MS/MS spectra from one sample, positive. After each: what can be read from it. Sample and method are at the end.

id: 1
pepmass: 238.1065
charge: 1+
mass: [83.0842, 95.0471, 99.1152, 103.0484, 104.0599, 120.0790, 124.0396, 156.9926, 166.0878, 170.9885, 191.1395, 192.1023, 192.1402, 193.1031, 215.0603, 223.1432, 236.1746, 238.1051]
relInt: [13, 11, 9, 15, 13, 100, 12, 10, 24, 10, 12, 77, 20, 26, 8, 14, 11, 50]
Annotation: Likely formula C12H15NO4 ([M+H]+, ion C12H16NO4+). Class: Carboxylic acids and derivatives. Estimated probability 0.90. Eluted at 2.9 min.
Ranked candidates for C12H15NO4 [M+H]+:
- N-lactoyl-phenylalanine, CC(O)C(=O)NC(Cc1ccccc1)C(=O)O: 0.43
- 3-hydroxypropionyl phenylalanine, O=C(CCO)NC(Cc1ccccc1)C(=O)O: 0.04
- 2-[(2-methoxyacetyl)amino]-3-phenylpropanoic acid, COCC(=O)NC(Cc1ccccc1)C(=O)O: 0.04
- other: 0.49
Peak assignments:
- 238.1051 = precursor
- 192.1023 = C11H14NO2+ (loss of CH2O2)
- 124.0396 = C6H6NO2+
- 83.0842 = C6H11+

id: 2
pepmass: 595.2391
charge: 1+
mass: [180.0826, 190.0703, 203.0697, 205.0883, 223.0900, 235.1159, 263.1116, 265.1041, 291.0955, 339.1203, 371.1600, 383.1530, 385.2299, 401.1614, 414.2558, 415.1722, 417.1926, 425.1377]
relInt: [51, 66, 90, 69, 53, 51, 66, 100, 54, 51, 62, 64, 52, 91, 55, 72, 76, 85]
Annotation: Best formula C33H33F3N2O5 as [M+H]+; not identified further. Eluted at 3.1 min.
Peak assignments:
- 190.0703 = C7H12NO5+

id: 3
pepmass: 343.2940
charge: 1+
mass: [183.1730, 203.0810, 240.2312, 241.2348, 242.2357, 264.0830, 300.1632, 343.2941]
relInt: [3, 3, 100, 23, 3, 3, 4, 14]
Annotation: Composition C19H39N2O3+; not identified further. Class: Carboxylic acids and derivatives. Estimated probability 0.93. Eluted at 4.7 min.
Peak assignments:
- 343.2941 = precursor
- 240.2312 = C15H30NO+

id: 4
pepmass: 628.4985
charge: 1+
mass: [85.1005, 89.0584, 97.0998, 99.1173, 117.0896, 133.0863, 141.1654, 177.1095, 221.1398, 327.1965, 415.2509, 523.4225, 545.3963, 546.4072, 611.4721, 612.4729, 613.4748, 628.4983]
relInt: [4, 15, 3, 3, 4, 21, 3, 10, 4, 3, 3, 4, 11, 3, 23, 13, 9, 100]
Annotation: Composition C32H70NO10+; not identified further. Estimated probability 0.98. Eluted at 7.6 min.
Peak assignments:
- 628.4983 = precursor
- 612.4729 = C31H66NO10+ (loss of CH4)
- 611.4721 = C32H67O10+ (loss of NH3)
- 415.2509 = C18H39O10+
- 221.1398 = C10H21O5+
- 133.0863 = C6H13O3+
- 117.0896 = C6H13O2+
- 99.1173 = C7H15+
- 97.0998 = C7H13+
- 89.0584 = C4H9O2+
- 85.1005 = C6H13+

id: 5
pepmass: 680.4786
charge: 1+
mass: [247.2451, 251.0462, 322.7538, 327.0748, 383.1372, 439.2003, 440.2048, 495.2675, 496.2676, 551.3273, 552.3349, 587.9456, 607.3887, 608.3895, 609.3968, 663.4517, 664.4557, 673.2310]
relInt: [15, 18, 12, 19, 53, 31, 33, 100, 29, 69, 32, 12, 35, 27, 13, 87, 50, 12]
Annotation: Composition C42H67NO4P+; not identified further. Class: Organic phosphoric acids and derivatives. Estimated probability 0.94. Eluted at 9.1 min.
Peak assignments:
- 663.4517 = C42H64O4P+ (loss of NH3)
- 608.3895 = C37H55NO4P+ (loss of C5H12)
- 607.3887 = C38H56O4P+ (loss of C4H11N)
- 551.3273 = C34H48O4P+
- 495.2675 = C30H40O4P+
- 439.2003 = C26H32O4P+
- 383.1372 = C22H24O4P+
- 327.0748 = C18H16O4P+
- 251.0462 = C12H12O4P+

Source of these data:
Organism: Homo sapiens
MS platform: maXis
Sample metadata: material: skin swab, Arm; time: week 0; method: C18 positive ESI, maXis Q-TOF; treatment: personal products before study; clinical group: healthy
Data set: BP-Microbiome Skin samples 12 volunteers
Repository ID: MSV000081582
